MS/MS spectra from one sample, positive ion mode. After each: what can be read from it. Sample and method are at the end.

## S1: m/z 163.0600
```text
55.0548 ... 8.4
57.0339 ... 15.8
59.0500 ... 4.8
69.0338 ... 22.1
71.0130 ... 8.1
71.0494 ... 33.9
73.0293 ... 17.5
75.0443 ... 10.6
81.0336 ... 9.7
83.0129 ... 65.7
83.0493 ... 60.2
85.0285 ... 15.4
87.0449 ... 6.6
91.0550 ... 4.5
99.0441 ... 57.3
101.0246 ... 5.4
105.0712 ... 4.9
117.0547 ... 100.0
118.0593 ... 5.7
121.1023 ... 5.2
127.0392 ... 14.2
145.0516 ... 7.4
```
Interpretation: Main product ions: 117.0547 C5H9O3+, 83.0129 C4H3O2+. The ion is C6H11O5+. Retention 3 s.

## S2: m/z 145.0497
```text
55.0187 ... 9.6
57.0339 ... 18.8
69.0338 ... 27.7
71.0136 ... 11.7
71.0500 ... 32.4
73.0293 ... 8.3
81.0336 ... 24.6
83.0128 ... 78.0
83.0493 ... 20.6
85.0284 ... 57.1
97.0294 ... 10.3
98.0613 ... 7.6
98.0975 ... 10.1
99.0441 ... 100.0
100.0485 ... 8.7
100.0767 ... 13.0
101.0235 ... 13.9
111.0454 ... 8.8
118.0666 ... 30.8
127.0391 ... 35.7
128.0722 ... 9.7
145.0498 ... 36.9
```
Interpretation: Assigned ions: 127.0391 C6H7O3+, 99.0441 C5H7O2+, 85.0284 C4H5O2+, 83.0128 C4H3O2+, 71.0500 C4H7O+, 69.0338 C4H5O+. The ion is C6H9O4+. Retention 3 s.

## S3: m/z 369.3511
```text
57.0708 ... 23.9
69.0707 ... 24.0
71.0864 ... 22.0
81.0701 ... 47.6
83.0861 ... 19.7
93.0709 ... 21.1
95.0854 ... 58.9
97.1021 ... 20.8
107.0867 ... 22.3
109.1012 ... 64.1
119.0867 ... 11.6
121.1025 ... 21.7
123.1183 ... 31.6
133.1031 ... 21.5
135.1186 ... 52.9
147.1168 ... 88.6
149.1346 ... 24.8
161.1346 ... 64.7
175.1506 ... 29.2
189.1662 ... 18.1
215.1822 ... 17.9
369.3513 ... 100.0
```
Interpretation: Peaks explained: 147.1168 C11H15+, 109.1012 C8H13+, 95.0854 C7H11+. The ion is C27H45+. Likely class: Steroids and steroid derivatives. Retention 5 s.
Structure candidates, most likely first: Cholestan-3-One, CC(C)CCCC(C)C1CCC2C3CCC4CC(=O)CCC4(C)C3CCC12C as [M+H-H2O]+ (0.18) | 5-beta-cholestan-3-beta,6-beta-diol, CC(C)CCCC(C)C1CCC2C3CC(O)C4CC(O)CCC4(C)C3CCC12C as [M+H-2H2O]+ (0.07) | 5beta-cholestane-3alpha,7alpha-diol, CC(C)CCCC(C)C1CCC2C3C(O)CC4CC(O)CCC4(C)C3CCC12C as [M+H-2H2O]+ (0.06) | 5alpha-Hydroxycholesterol, CC(C)CCCC(C)C1CCC2C3CCC4(O)CC(O)CCC4(C)C3CCC12C as [M+H-2H2O]+ (0.06) | CC(C)CCCC(C)C1CCC2C3CCC4CC(O)CC(O)C4(C)C3CCC12C as [M+H-2H2O]+ (0.05) | none of these (0.58)

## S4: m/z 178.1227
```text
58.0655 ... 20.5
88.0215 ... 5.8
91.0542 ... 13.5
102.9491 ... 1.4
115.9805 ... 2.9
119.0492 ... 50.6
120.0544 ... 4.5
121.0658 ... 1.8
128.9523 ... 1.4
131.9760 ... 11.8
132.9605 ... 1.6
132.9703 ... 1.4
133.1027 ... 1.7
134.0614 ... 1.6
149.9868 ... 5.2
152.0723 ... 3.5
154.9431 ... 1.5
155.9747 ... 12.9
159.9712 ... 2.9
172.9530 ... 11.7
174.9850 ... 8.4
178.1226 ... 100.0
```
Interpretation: Fragment formulas: 119.0492 C8H7O+, 91.0542 C7H7+, 58.0655 C3H8N+. The ion is C11H16NO+. Retention 9 s.
Structure candidates for C11H16NO [M]+, most likely first: (2-formylphenyl)methyl-trimethylazanium, C[N+](C)(C)Cc1ccccc1C=O (0.18) | trimethyl(phenacyl)azanium, C[N+](C)(C)CC(=O)c1ccccc1 (0.14) | (3-formylphenyl)methyl-trimethylazanium, C[N+](C)(C)Cc1cccc(C=O)c1 (0.11) | (4-formylphenyl)methyl-trimethylazanium, C[N+](C)(C)Cc1ccc(C=O)cc1 (0.05) | none of these (0.52)

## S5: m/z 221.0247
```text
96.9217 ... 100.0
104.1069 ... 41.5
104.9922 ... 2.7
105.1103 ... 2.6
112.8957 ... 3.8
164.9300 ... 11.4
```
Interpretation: Not annotated. Retention 20 s.

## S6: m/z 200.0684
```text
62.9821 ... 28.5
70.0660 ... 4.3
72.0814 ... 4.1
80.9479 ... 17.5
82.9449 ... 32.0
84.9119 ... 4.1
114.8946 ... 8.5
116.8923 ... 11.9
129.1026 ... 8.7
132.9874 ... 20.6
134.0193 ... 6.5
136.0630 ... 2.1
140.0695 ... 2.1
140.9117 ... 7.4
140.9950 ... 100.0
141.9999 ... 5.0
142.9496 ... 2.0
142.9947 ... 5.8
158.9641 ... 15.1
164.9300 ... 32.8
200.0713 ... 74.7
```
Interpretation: No annotation. Retention 20 s.

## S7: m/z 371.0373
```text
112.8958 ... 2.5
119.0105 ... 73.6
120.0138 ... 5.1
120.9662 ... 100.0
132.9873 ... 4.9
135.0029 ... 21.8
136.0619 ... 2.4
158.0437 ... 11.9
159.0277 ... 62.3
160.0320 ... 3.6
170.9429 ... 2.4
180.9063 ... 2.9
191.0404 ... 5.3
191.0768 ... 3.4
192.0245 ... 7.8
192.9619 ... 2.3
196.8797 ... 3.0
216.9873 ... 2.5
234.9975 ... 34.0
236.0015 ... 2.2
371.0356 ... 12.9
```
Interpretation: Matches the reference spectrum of Inosine-5'-monophosphate. Formula C10H13N4O8P, ion [M+Na]+, structure OC1C(COP(=O)(O)O)OC(n2cnc3c(O)ncnc32)C1O. Compound class: Nucleosides, nucleotides, and analogues > Purine nucleotides. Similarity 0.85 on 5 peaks. Retention 23 s.

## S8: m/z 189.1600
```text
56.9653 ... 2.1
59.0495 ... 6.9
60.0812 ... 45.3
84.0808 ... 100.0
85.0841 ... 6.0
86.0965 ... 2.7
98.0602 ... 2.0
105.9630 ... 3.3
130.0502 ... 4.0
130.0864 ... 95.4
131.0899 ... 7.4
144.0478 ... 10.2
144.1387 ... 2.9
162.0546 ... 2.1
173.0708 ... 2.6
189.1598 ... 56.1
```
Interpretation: Peaks explained: 130.0864 C6H12NO2+, 84.0808 C5H10N+. [M+H]+ of Nepsilon,nepsilon,nepsilon-trimethyllysine (C9H20N2O2); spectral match. C[N+](C)(C)CCCCC(N)C(=O)[O-]. Class: Organic acids and derivatives > Carboxylic acids and derivatives. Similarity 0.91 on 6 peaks. Retention 29 s.

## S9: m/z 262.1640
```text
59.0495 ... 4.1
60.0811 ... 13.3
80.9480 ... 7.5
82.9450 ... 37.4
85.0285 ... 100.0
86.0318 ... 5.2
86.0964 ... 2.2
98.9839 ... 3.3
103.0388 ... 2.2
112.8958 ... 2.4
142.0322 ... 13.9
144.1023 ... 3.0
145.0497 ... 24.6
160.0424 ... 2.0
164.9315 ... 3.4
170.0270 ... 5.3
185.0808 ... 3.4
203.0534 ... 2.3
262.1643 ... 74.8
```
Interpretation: Main product ions: 145.0497 C6H9O4+, 85.0285 C4H5O2+, 60.0811 C3H10N+. [M+H]+ of CAR 5:0;O, C12H23NO5 (rule-based lipid annotation). Only the carbons, unsaturation and extra oxygens of the chain are known. Retention 30 s.

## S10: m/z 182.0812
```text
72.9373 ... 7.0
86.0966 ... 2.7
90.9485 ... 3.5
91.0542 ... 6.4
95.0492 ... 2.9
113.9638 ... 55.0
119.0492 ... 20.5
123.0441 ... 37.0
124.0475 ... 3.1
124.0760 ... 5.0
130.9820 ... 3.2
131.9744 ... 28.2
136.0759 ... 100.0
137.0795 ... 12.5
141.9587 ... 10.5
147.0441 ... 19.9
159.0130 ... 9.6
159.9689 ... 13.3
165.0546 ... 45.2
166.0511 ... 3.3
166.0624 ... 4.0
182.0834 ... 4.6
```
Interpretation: Fragments: 165.0546 C9H9O3+, 136.0759 C8H10NO+, 123.0441 C7H7O2+. C9H11NO3, seen as [M+H]+; assigned to Tyrosine, NC(Cc1ccc(O)cc1)C(=O)O. Likely class: Carboxylic acids and derivatives. Retention 32 s.
Structure candidates for C9H11NO3 [M+H]+, most likely first: Tyrosine, NC(Cc1ccc(O)cc1)C(=O)O (0.93) | none of these (0.07)

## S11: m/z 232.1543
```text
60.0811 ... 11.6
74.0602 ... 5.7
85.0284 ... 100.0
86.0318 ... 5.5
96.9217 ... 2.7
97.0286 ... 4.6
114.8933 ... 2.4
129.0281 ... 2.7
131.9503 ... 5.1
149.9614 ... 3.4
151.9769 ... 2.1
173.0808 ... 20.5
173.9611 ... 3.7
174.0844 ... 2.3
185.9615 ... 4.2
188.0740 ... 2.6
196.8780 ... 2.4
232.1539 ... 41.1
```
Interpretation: Peaks explained: 173.0808 C8H13O4+, 85.0284 C4H5O2+. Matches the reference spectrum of CAR 4:0: C11H21NO4, ion [M+H]+. The spectrum gives chain length, not branching or attachment site. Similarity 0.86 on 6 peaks. Retention 38 s.

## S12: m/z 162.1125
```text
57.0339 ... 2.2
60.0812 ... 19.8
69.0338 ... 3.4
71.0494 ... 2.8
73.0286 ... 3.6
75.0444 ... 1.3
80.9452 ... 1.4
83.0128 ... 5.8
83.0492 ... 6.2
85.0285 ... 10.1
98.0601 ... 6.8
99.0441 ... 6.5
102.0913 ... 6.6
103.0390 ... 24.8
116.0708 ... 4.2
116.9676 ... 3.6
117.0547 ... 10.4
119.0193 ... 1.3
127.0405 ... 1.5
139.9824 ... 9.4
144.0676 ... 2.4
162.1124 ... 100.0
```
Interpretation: Fragment formulas: 117.0547 C5H9O3+, 103.0390 C4H7O3+, 60.0812 C3H10N+. The ion is C7H16NO3+. Retention 42 s.

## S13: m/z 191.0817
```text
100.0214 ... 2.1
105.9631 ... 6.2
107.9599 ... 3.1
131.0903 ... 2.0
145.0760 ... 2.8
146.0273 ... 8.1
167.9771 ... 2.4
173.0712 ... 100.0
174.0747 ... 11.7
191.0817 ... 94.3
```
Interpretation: Ion C10H11N2O2+, likely [M+H]+ of C10H10N2O2; structure open. Retention 48 s.
Structure candidates for C10H10N2O2 [M+H]+, most likely first: Procodazole, O=C(O)CCc1nc2ccccc2[nH]1 (0.25) | 2-[(1S)-1-hydroxyethyl]-1H-quinazolin-4-one, CC(O)c1nc(O)c2ccccc2n1 (0.03) | none of these (0.72)

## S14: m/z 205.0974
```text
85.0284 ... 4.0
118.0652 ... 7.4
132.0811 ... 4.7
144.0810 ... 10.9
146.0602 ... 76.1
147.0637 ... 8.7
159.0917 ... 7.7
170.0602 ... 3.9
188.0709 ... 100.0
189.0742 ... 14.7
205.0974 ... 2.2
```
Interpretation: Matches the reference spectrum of Tryptophan. Formula C11H12N2O2, ion [M+H]+, structure NC(Cc1c[nH]c2ccccc12)C(=O)O. Could also be O=C(O)CNCc1c[nH]c2ccccc12. (Organoheterocyclic compounds / Indoles and derivatives). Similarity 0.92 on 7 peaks. Retention 54 s.

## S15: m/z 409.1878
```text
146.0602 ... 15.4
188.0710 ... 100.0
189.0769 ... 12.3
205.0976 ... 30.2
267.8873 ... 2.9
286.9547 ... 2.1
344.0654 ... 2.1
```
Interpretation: The ion is C22H25N4O4+. Likely class: Indoles and derivatives. Retention 61 s.
Structure candidates for C11H12N2O2 [2M+H]+, most likely first: Tryptophan, NC(Cc1c[nH]c2ccccc12)C(=O)O (0.30) | none of these (0.70)

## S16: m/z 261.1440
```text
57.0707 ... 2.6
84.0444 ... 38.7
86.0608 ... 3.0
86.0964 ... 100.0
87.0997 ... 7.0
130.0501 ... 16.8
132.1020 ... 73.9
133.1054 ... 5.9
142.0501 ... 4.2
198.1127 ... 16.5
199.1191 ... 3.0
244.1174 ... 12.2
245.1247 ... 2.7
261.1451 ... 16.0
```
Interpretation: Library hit: gamma-Glutamylleucine; C11H20N2O5; [M+H]+; CC(C)CC(NC(=O)CCC(N)C(=O)O)C(=O)O. Stereochemistry is not determined. Belongs to Organic acids and derivatives / Carboxylic acids and derivatives. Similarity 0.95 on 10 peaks. Retention 68 s.

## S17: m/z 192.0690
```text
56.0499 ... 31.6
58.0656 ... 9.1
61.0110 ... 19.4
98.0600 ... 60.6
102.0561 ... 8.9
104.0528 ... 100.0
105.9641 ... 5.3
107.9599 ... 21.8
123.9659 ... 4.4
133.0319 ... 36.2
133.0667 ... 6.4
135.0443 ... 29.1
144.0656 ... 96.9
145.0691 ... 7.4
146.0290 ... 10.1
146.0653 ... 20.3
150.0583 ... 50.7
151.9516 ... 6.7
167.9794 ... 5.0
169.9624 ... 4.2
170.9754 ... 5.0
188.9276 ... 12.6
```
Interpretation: Losses: CH4S (methanethiol) to 144.0656. Neutral formula C7H13NO3S ([M+H]+); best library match N-acetyl-dl-methionine, SMILES CSCCC(NC(C)=O)C(=O)O. Alternative with the same formula: CCCC(=O)NC(CS)C(=O)O. Belongs to Organic acids and derivatives / Carboxylic acids and derivatives. Retention 73 s.

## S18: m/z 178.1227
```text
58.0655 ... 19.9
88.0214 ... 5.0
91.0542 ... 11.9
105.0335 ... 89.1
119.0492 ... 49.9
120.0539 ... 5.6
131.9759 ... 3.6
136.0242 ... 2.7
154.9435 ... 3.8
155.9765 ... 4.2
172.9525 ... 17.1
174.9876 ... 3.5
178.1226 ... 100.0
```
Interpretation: Peaks explained: 119.0492 C8H7O+, 105.0335 C7H5O+, 91.0542 C7H7+, 58.0655 C3H8N+. The ion is C11H16NO+. Retention 96 s.
Structure candidates, most likely first: trimethyl(phenacyl)azanium, C[N+](C)(C)CC(=O)c1ccccc1 as [M]+ (0.30) | Rebemide, CCN(CC)C(=O)c1ccccc1 as [M+H]+ (0.12) | none of these (0.58)

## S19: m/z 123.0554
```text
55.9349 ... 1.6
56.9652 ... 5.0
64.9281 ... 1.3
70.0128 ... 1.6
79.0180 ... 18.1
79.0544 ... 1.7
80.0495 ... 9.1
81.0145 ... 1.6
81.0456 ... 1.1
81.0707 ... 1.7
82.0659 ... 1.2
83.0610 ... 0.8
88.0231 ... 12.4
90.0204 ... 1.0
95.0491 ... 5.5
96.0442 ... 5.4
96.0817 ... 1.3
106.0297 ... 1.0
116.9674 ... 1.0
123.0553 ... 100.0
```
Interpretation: Fragment formulas: 96.0442 C5H6NO+, 80.0495 C5H6N+, 79.0180 C5H3O+. Ion C6H7N2O+, likely [M+H]+ of C6H6N2O; structure open. Likely class: Pyridines and derivatives. Retention 98 s.
Structure candidates for C6H6N2O [M+H]+, most likely first: Nicotinamide, NC(=O)c1cccnc1 (0.35) | none of these (0.65)

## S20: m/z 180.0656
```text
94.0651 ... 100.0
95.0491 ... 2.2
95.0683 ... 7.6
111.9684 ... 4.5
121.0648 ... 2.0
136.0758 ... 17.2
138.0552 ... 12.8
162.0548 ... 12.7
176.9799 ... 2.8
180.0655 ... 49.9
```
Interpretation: Neutral losses: H2O (water) to 162.0548, C2H2O (ketene) to 138.0552, CO2 (carbon dioxide) to 136.0758. C9H9NO3, seen as [M+H]+. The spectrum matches 4-Acetamidobenzoic acid, CC(=O)Nc1ccc(C(=O)O)cc1 (MSI level 2). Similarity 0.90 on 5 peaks. Retention 104 s.

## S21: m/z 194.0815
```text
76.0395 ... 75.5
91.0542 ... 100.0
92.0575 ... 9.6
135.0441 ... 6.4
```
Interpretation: Characteristic ions: 91.0542 benzyl/tropylium. [M+H]+ of Phenylacetylglycine (C10H11NO3); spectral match. O=C(O)CNC(=O)Cc1ccccc1 Stereochemistry is not determined. (Organic acids and derivatives / Carboxylic acids and derivatives). Retention 104 s.

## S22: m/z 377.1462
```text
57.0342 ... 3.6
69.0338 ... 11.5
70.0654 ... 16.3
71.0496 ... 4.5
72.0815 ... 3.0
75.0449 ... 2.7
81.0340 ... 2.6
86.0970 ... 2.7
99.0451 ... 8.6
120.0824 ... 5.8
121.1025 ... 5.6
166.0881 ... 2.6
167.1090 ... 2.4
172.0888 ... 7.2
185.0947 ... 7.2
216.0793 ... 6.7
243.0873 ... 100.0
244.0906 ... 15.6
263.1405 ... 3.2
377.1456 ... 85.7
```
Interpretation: Peaks explained: 99.0451 C5H7O2+, 69.0338 C4H5O+. Formula C17H20N4O6, ion [M+H]+. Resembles Riboflavin (Cc1cc2nc3c(O)nc(=O)nc-3n(CC(O)C(O)C(O)CO)c2cc1C) but not peak for peak; possibly an isomer. Belongs to Organoheterocyclic compounds / Pteridines and derivatives. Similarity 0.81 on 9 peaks. Retention 106 s.

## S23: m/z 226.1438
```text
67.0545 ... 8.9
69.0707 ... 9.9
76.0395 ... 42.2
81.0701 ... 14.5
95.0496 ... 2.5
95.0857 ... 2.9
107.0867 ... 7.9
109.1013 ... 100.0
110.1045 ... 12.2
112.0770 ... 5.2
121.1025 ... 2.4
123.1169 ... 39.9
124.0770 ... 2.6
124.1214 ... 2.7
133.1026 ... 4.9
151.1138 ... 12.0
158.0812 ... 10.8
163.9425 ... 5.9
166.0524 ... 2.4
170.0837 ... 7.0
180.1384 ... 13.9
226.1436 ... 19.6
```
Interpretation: Assigned ions: 123.1169 C9H15+, 109.1013 C8H13+, 81.0701 C6H9+, 76.0395 C2H6NO2+. The ion is C12H20NO3+. Likely class: Carboxylic acids and derivatives. Retention 108 s.

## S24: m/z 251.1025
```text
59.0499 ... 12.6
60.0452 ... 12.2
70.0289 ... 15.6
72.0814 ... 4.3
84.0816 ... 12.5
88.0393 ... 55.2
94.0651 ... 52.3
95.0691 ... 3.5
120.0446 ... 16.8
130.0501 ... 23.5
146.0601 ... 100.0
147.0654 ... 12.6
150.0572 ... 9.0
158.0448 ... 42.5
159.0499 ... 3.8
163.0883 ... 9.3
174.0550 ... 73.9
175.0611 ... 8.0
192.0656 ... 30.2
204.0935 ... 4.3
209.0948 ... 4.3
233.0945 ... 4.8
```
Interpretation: Assigned ions: 174.0550 C10H8NO2+, 146.0601 C9H8NO+, 88.0393 C3H6NO2+. [M+H]+ of C12H14N2O4; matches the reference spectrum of C(CC(=O)c1ccccc1N)(NC(C)=O)C(=O)O. Retention 112 s.

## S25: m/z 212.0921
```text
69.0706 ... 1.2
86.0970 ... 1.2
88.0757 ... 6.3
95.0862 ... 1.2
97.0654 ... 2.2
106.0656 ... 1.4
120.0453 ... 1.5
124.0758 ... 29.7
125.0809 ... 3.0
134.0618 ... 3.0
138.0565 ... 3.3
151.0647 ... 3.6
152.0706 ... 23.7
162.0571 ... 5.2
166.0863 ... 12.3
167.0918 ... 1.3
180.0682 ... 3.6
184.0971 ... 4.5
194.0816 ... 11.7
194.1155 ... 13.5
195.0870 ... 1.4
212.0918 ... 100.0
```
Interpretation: Main product ions: 194.0816 C10H12NO3+, 184.0971 C9H14NO3+, 166.0863 C9H12NO2+, 152.0706 C8H10NO2+, 124.0758 C7H10NO+, 88.0757 C4H10NO+. Ion C10H14NO4+, likely [M+H]+ of C10H13NO4; structure open. Retention 114 s.

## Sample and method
Sample origin: Mus musculus
Instrument: Q-Exactive
Preparation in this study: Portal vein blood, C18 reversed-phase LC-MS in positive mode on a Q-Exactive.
Time: 6 weeks
Medium: high-fat diet
Latitude and longitude as deposited: 32.84 N, 117.26 W
Method: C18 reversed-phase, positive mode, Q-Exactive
Genotype: LDLR knockout
Material: portal vein blood
Treatment: air (control)
Dataset: Mouse Blood Metabolites
Repository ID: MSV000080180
